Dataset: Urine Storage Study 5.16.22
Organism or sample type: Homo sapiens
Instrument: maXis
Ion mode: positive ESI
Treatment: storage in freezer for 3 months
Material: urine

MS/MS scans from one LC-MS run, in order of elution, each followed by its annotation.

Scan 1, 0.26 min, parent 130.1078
# big peaks (>50%)
71.0601 [C3H7N2+ (CH5N3 lost)]
# mid-size peaks (10-50%)
68.0243, 85.0507, 113.0811 [C4H9N4+ (NH3 lost)]
# small peaks (<10%)
72.0618, 88.0863 [C3H10N3+ (CH2N2 lost)], 96.0557, 130.1078 [precursor]
Ion C4H12N5+, likely [M+H]+ of C4H11N5; structure open. Class: Organonitrogen compounds. Confidence 1.00.

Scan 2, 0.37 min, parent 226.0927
# big peaks (>50%)
152.0558 [C5H6N5O+ protonated guanine]
# mid-size peaks (10-50%)
110.0341 [C4H4N3O+], 135.0292 [C5H3N4O+ (C3H9NO2 lost)], 153.0401 [C5H5N4O2+ (C3H7NO lost)]
[M+H]+ of Acyclovir (C8H11N5O3); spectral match. Nc1nc2c(ncn2COCCO)c(=O)[nH]1. Class: Organoheterocyclic compounds > Imidazopyrimidines.

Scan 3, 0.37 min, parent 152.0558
# big peaks (>50%)
135.0291 [C5H3N4O+ (NH3 lost)]
# mid-size peaks (10-50%)
108.0435, 110.0345 [C4H4N3O+ (CH2N2 lost)], 110.0592, 136.0348, 152.0562 [precursor]
# small peaks (<10%)
107.0352 [C4H3N4+ (CH3NO lost)], 109.0490, 126.0535, 128.0447
Ion formula C5H6N5O+; adduct and structure open. May be an in-source fragment. Confidence 1.00.

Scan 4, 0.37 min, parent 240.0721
# big peaks (>50%)
135.0292 [C5H3N4O+], 152.0559 [C5H6N5O+ (C3H4O3 lost)]
# mid-size peaks (10-50%)
153.0402
# small peaks (<10%)
110.0337 [C4H4N3O+]
Level 3: C8H9N5O4 | [M+H]+ | 9-Carboxymethoxymethylguanine or isomer | n1(COCC(=O)O)cnc2c(=O)nc(N)[nH]c21

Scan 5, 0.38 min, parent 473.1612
# big peaks (>50%)
248.0751
# mid-size peaks (10-50%)
152.0564 [C5H6N5O+], 174.0378, 249.0782
Ion formula C16H22N10NaO6+; adduct and structure open. Confidence 0.97.

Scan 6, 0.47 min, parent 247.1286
# big peaks (>50%)
84.0441 [C4H6NO+]
# mid-size peaks (10-50%)
72.0804 [C4H10N+], 74.0245, 86.0959 [C5H12N+], 130.0489 [C5H8NO3+], 134.0593 [C8H8NO+], 136.0600 [C4H10NO4+], 156.1012 [C8H14NO2+ (C2H5NO3 lost)], 181.0968 [C9H13N2O2+ (CH6O3 lost)], 184.0977
Ion C10H19N2O5+, likely [M+H]+ of C10H18N2O5; structure open. Class: Carboxylic acids and derivatives. Confidence 0.98.
Structure candidates for C10H18N2O5 [M+H]+, most likely first: gamma-glutamylvaline, CC(C)C(NC(=O)CCC(N)C(=O)O)C(=O)O 0.19 | 2-amino-5-[[(1S)-1-carboxybutyl]amino]-5-oxopentanoic acid, CCCC(NC(=O)CCC(N)C(=O)O)C(=O)O 0.15 | not listed 0.66

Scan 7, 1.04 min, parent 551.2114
# big peaks (>50%)
287.0997
# mid-size peaks (10-50%)
284.1847 [C15H26NO4+], 288.1030
# small peaks (<10%)
270.0728 [C13H13NNaO4+]
Ion formula C26H32N4NaO8+; adduct and structure open. Class: Carboxylic acids and derivatives. Confidence 0.99.

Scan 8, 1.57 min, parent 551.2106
# big peaks (>50%)
287.0998
# mid-size peaks (10-50%)
284.1848 [C15H26NO4+], 288.1035
# small peaks (<10%)
270.0731, 285.1890
Ion formula C26H32N4NaO8+; adduct and structure open. Confidence 0.99.

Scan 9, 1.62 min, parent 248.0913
# big peaks (>50%)
85.0279 [C4H5O2+]
# mid-size peaks (10-50%)
84.0438 [C4H6NO+], 91.0535 [C7H7+], 130.0495 [C5H8NO3+], 144.1002
# small peaks (<10%)
122.0234 [C6H4NO2+], 136.0749 [C8H10NO+], 187.0961, 246.1705
Ion C13H14NO4+, likely [M+H]+ of C13H13NO4; structure open. Confidence 0.74.

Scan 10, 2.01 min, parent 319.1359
# big peaks (>50%)
319.1363 [precursor]
# mid-size peaks (10-50%)
261.1297 [C10H22NaO6+ (C2H2O2 lost)]
# small peaks (<10%)
85.0271 [C4H5O2+], 138.0559, 157.0860, 231.1019
Ion formula C12H24NaO8+; adduct and structure open. Confidence 0.93.

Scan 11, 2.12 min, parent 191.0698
# big peaks (>50%)
145.0641 [C10H9O+ (CH2O2 lost)], 146.0601
# mid-size peaks (10-50%)
91.0534 [C7H7+], 115.0521, 117.0688 [C9H9+ (C2H2O3 lost)], 128.0494, 132.0442, 165.0546 [C9H9O3+ (C2H2 lost)]
# small peaks (<10%)
138.0672, 155.0564
Ion formula C11H11O3+; adduct and structure open. Confidence 0.95.

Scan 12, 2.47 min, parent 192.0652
# big peaks (>50%)
146.0592 [C9H8NO+ (CH2O2 lost)]
# mid-size peaks (10-50%)
105.0342, 128.0496 [C9H6N+ (CH2O2 + H2O lost)], 132.0430 [C8H6NO+ (C2H4O2 lost)], 165.0547
# small peaks (<10%)
91.0534 [C7H7+], 118.0637 [C8H8N+ (C2H2O3 lost)], 129.0486, 137.0588, 147.0638
C10H9NO3, [M+H]+: (2-oxo-2,3-dihydro-1H-indol-3-yl)acetic acid or an isomer (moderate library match). O=C(O)CC1C(O)=Nc2ccccc21 Could also be 2-oxo-1,2,3,4-tetrahydroquinoline-4-carboxylic acid (O=C1CC(C(=O)O)c2ccccc2N1). Compound class: Organoheterocyclic compounds / Indoles and derivatives.

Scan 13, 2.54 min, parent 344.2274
# big peaks (>50%)
89.0595 [C4H9O2+], 133.0851 [C6H13O3+], 150.0534 [C8H8NO2+]
# mid-size peaks (10-50%)
87.0428 [C4H7O2+], 136.0740, 137.0787, 166.0876, 168.0635 [C8H10NO3+], 177.1121
# small peaks (<10%)
148.0754
Ion formula C14H34NO8+; adduct and structure open. Class: Organooxygen compounds. Confidence 1.00.

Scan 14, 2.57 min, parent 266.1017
# big peaks (>50%)
84.0437 [C4H6NO+], 91.0538 [C7H7+], 130.0492 [C5H8NO3+]
# mid-size peaks (10-50%)
102.0550 [C4H8NO2+], 145.0629, 148.0587 [C5H10NO4+], 191.0699
# small peaks (<10%)
146.0692, 165.0546, 226.1058
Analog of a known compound (O=C(O)CCC(NC(=O)CCc1ccccc1)C(=O)O); mass difference -14.0157, -CH2. That gives C13H15NO5 ([M+H]+). Likely change: one CH2 fewer (demethylated form or lower homolog). The link is tentative.

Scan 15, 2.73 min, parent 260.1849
# big peaks (>50%)
85.0279 [C4H5O2+]
# mid-size peaks (10-50%)
161.0955 [C11H13O+ (C2H13NO3 lost)], 201.1107 [C10H17O4+ (C3H9N lost)], 260.1848 [precursor]
# small peaks (<10%)
81.0703 [C6H9+], 107.0841 [C8H11+], 119.0841 [C9H11+], 129.0692 [C10H9+], 160.0736, 214.0857
Ion formula C13H26NO4+; adduct and structure open. Confidence 0.96.

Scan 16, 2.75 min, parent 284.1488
# big peaks (>50%)
131.0477 [C9H7O+], 145.0643 [C10H9O+]
# mid-size peaks (10-50%)
91.0537 [C7H7+], 100.0749 [C5H10NO+], 107.0485 [C7H7O+], 133.0636 [C9H9O+], 163.0508, 165.0543 [C9H9O3+], 191.0692 [C11H11O3+ (C3H11NO2 lost)], 266.1386 [C14H20NO4+ (H2O lost)]
Ion C14H22NO5+, likely [M+H]+ of C14H21NO5; structure open. Confidence 0.76.
Structure candidates for C14H21NO5 [M+H]+, most likely first: CC(C)N(O)CC(O)COc1ccc(CC(=O)O)cc1 (in silico) 0.14 | not listed 0.86

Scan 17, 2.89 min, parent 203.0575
# big peaks (>50%)
203.0576 [precursor]
# mid-size peaks (10-50%)
94.0642 [C6H8N+], 157.0518 [C7H10ClN2+ (CH2O2 lost)], 185.0469 [C8H10ClN2O+ (H2O lost)], 187.0435
# small peaks (<10%)
100.0749 [C5H10NO+], 115.0049 [C4H4ClN2+ (C4H8O2 lost)], 130.0405 [C6H9ClN+ (C2H3NO2 lost)], 142.0288 [C6H7ClN2+•], 159.0484
Ion C8H12ClN2O2+, likely [M+H]+ of C8H11ClN2O2; structure open. Confidence 0.96.
Structure candidates for C8H11ClN2O2 [M+H]+, most likely first: 2-butyl-5-chloro-1H-imidazole-4-carboxylic acid, CCCCc1nc(C(=O)O)c(Cl)[nH]1 0.41 | not listed 0.59

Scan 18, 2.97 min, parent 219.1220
# big peaks (>50%)
91.0536 [C7H7+], 95.0848 [C7H11+], 119.0848 [C9H11+], 137.0952 [C9H13O+ (CH6O4 lost)]
# mid-size peaks (10-50%)
67.0539 [C5H7+], 93.0693 [C7H9+], 105.0687 [C8H9+], 109.0999 [C8H13+], 117.0692 [C9H9+], 147.0798 [C10H11O+ (H8O4 lost)]
Ion C10H19O5+, likely [M+H]+ of C10H18O5; structure open. Confidence 0.99.
Structure candidates for C10H18O5 [M+H]+, most likely first: 5-Hydroxysebacate, O=C(O)CCCCC(O)CCCC(=O)O 0.07 | Hydroxysebacic acid, O=C(O)CCCCCCC(O)CC(=O)O 0.04 | not listed 0.89

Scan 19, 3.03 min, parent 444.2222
# big peaks (>50%)
268.1902 [C15H26NO3+]
# mid-size peaks (10-50%)
191.1054 [C12H15O2+], 269.1937, 444.2225 [precursor]
# small peaks (<10%)
98.0954 [C6H12N+], 116.1064 [C6H14NO+], 133.0638 [C9H9O+], 159.0797 [C11H11O+], 218.1531 [C14H20NO+], 250.1797 [C15H24NO2+]
Ion C21H34NO9+, likely [M+H]+ of C21H33NO9; structure open. Confidence 0.99.
Structure candidates for C21H33NO9 [M+H]+, most likely first: COCCc1ccc(OCC(CNC(C)C)OC2OC(C(=O)O)C(O)C(O)C2O)cc1 (in silico) 0.22 | not listed 0.78

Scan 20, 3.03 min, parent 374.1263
# big peaks (>50%)
102.0910 [C5H12NO+], 294.1698 [C16H24NO4+ (SO3 lost)]
# mid-size peaks (10-50%)
84.0800 [C5H10N+], 131.0478 [C9H7O+], 147.0788 [C10H11O+], 149.0583 [C9H9O2+], 193.0863 [C14H11N+•], 295.1736, 374.1257 [precursor]
# small peaks (<10%)
123.0429 [C7H7O2+]
Ion C16H24NO7S+, likely [M+H]+ of C16H23NO7S; structure open. Confidence 0.91.
Structure candidates for C16H23NO7S [M+H]+, most likely first: O=C(CCCCc1ccc(O)c(OS(=O)(=O)O)c1)N1CCC(O)CC1 0.46 | O=C(CCCCc1ccc(O)c(OS(=O)(=O)O)c1)N1CCCC(O)C1 (in silico) 0.03 | not listed 0.51

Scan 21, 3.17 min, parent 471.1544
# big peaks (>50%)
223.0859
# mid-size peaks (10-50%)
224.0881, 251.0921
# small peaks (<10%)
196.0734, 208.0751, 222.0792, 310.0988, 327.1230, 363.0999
Unassigned.

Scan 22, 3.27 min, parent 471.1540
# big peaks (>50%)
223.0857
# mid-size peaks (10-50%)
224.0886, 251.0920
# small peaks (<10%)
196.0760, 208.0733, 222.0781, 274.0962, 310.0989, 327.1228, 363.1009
Unassigned.

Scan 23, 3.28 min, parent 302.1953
# big peaks (>50%)
119.0848 [C9H11+], 147.0795 [C10H11O+], 161.0954 [C11H13O+]
# mid-size peaks (10-50%)
85.0286 [C4H5O2+], 91.0542 [C7H7+], 105.0687 [C8H9+], 133.0999 [C10H13+], 143.0844 [C11H11+], 189.0909 [C12H13O2+], 302.1962 [precursor]
Ion formula C15H28NO5+; adduct and structure open. Confidence 0.99.

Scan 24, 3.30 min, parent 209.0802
# big peaks (>50%)
103.0535 [C8H7+], 121.0640 [C8H9O+ (C3H4O3 lost)]
# mid-size peaks (10-50%)
77.0379 [C6H5+], 91.0533 [C7H7+], 93.0687 [C7H9+], 95.0481 [C6H7O+], 105.0438, 115.0538 [C9H7+ (C2H6O4 lost)], 117.0682, 145.0643 [C10H9O+ (CH2O2 + H2O lost)]
Ion formula C11H13O4+; adduct and structure open. Confidence 1.00.

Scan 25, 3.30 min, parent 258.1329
# big peaks (>50%)
121.0634 [C8H9O+]
# mid-size peaks (10-50%)
117.0699 [C9H9+], 122.0671, 145.0645 [C10H9O+], 209.0812
# small peaks (<10%)
91.0542 [C7H7+], 93.0691 [C7H9+], 95.0854 [C7H11+], 115.0533 [C9H7+], 163.0732
Ion C12H20NO5+, likely [M+NH4]+ of C12H16O5; structure open. Confidence 0.94.
Structure candidates for C12H16O5 [M+NH4]+, most likely first: 2-hydroxy-3-[4-(2-methoxyethyl)phenoxy]propanoic acid, COCCc1ccc(OCC(O)C(=O)O)cc1 0.18 | not listed 0.82

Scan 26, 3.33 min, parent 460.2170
# big peaks (>50%)
284.1849 [C15H26NO4+]
# mid-size peaks (10-50%)
132.1012 [C6H14NO2+], 141.0168 [C6H5O4+], 163.0747 [C10H11O2+], 170.0587 [C11H8NO+], 191.1048 [C12H15O2+], 207.0618, 266.1737 [C15H24NO3+], 285.1881, 460.2185 [precursor]
Ion C21H34NO10+, likely [M+H]+ of C21H33NO10; structure open. Class: Organooxygen compounds. Confidence 0.91.

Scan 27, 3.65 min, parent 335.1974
# big peaks (>50%)
207.0909 [C14H11N2+]
# mid-size peaks (10-50%)
180.0799 [C13H10N+], 208.0940
# small peaks (<10%)
192.0762, 206.0832
Ion C19H23N6+, likely [M+H]+ of C19H22N6; structure open. Confidence 0.97.
Structure candidates for C19H22N6 [M+H]+, most likely first: CCCCC(N)=NCc1ccc(-c2ccccc2-c2nn[nH]n2)cc1 0.29 | CN1CCN(Cc2ccc(-c3ccccc3-c3nn[nH]n3)cc2)CC1 0.17 | not listed 0.54

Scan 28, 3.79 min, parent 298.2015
# big peaks (>50%)
85.0278 [C4H5O2+]
# mid-size peaks (10-50%)
109.1007 [C8H13+], 179.0681, 239.1256 [C13H19O4+ (C3H9N lost)], 298.2021 [precursor]
# small peaks (<10%)
107.0497, 137.0970, 144.1031, 145.0988, 157.0491 [C7H9O4+]
Ion formula C16H28NO4+; adduct and structure open. Class: Fatty Acyls. Confidence 1.00.

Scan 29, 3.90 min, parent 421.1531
# big peaks (>50%)
207.0911
# mid-size peaks (10-50%)
180.0798 [C13H10N+], 206.0839 [C13H15Cl+•], 208.0941, 235.0972
# small peaks (<10%)
178.0756, 190.0637 [C14H8N+], 192.0760, 278.1748
Level 3: C22H21ClN6O | [M+H]+ | Losartan Carboxaldehyde or isomer | CCCCc1nc(Cl)c(C=O)n1Cc1ccc(-c2ccccc2-c2nn[nH]n2)cc1. (Azoles)

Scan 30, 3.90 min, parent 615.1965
# big peaks (>50%)
192.0805 [C14H10N+], 207.0906 [C14H11N2+], 261.1019, 365.1120, 383.1234
# mid-size peaks (10-50%)
178.0762 [C14H10+•], 179.0834, 223.0857 [C14H11N2O+], 235.0972, 378.1355
Ion C28H32ClN6O8+, likely [M+H]+ of C28H31ClN6O8; structure open. Confidence 0.99.

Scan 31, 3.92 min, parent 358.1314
# big peaks (>50%)
278.1747 [C16H24NO3+ (SO3 lost)]
# mid-size peaks (10-50%)
86.0960 [C5H12N+], 112.0748 [C6H10NO+], 127.0976, 149.0587 [C9H9O2+], 168.1362, 279.1784
# small peaks (<10%)
193.0843 [C11H13O3+], 260.1634 [C16H22NO2+ (H2O4S lost)], 358.1296 [precursor]
Ion C16H24NO6S+, likely [M+H]+ of C16H23NO6S; structure open. Confidence 0.97.
Structure candidates for C16H23NO6S [M+H]+, most likely first: Desmethyltetrahydropiperine sulfate, O=C(CCCCc1ccc(O)c(OS(=O)(=O)O)c1)N1CCCCC1 0.42 | O=C(CCCCc1ccc(OS(=O)(=O)O)c(O)c1)N1CCCCC1 (in silico) 0.07 | not listed 0.51

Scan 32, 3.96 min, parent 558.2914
# big peaks (>50%)
329.2115 [C24H27N+•], 347.2214 [C21H31O4+]
# mid-size peaks (10-50%)
149.1321 [C11H17+], 271.2041 [C19H27O+], 295.2038 [C21H27O+], 311.2006, 313.2150 [C21H29O2+], 330.2163, 331.2268 [C24H29N+•], 348.2246
Ion formula C27H44NO11+; adduct and structure open. Class: Steroids and steroid derivatives. Confidence 0.97.

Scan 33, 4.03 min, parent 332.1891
# big peaks (>50%)
149.1315 [C11H17+], 173.1314 [C13H17+], 219.1377 [C14H19O2+]
# mid-size peaks (10-50%)
95.0848 [C7H11+], 135.0796 [C9H11O+], 159.1162 [C12H15+], 191.1418 [C13H19O+], 201.1262 [C14H17O+], 209.1526 [C13H21O2+], 237.1501 [C11H25O3S+ (C5H5NO lost)]
Ion formula C16H30NO4S+; adduct and structure open. Confidence 0.90.

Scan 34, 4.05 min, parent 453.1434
# big peaks (>50%)
207.0909 [C14H11N2+]
# mid-size peaks (10-50%)
180.0801 [C13H10N+], 190.0642 [C14H8N+], 206.0828 [C14H10N2+•], 208.0942, 235.0972
# small peaks (<10%)
153.0690 [C12H9+], 178.0767, 191.0703, 192.0687
Ion formula C22H22ClN6O3+; adduct and structure open. Confidence 0.93.

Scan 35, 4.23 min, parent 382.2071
# big peaks (>50%)
135.1161 [C10H15+], 153.1269 [C10H17O+]
# mid-size peaks (10-50%)
97.0638 [C6H9O+], 109.0991, 113.0221 [C5H5O3+], 136.1188, 141.0173 [C6H5O4+], 145.0260, 171.1380, 177.0538 [C10H9O3+]
Ion C16H32NO9+, likely [M+NH4]+ of C16H28O9; structure open. Confidence 0.98.

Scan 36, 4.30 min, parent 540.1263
# big peaks (>50%)
286.0261, 364.0942 [C18H19ClNO5+]
# mid-size peaks (10-50%)
287.0302, 288.0237 [C11H11ClNO6+], 318.0525 [C16H13ClNO4+], 320.0508 [C12H15ClNO7+], 346.0827 [C18H17ClNO4+], 366.0924 [C14H21ClNO8+]
# small peaks (<10%)
319.0561, 365.0972
Ion C24H27ClNO11+, likely [M+H]+ of C24H26ClNO11; structure open. Class: Organooxygen compounds. Confidence 0.96.
Structure candidates for C24H26ClNO11 [M+H]+, most likely first: CCOC(=O)c1c(COC2OC(C(=O)O)C(O)C(O)C2O)nc(C)c(C(=O)OC)c1-c1ccccc1Cl (in silico) 0.17 | not listed 0.83

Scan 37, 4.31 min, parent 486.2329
# big peaks (>50%)
177.0897 [C11H13O2+]
# mid-size peaks (10-50%)
136.0373, 137.0591 [C8H9O2+], 141.0173 [C6H5O4+], 154.0506, 163.0746 [C10H11O2+], 207.0899, 247.1680 [C16H23O2+], 257.1523 [C17H21O2+], 275.1642 [C20H21N+•]
Ion formula C23H36NO10+; adduct and structure open. Confidence 0.99.

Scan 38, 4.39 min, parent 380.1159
# big peaks (>50%)
169.0637 [C12H9O+], 215.0695 [C13H11O3+]
# mid-size peaks (10-50%)
112.0751 [C6H10NO+], 131.0500, 141.0694 [C11H9+], 187.0755, 197.0585 [C13H9O2+], 216.0714, 276.0399, 300.1589 [C18H22NO3+ (SO3 lost)]
Ion C18H22NO6S+, likely [M+H]+ of C18H21NO6S; structure open. Confidence 0.92.
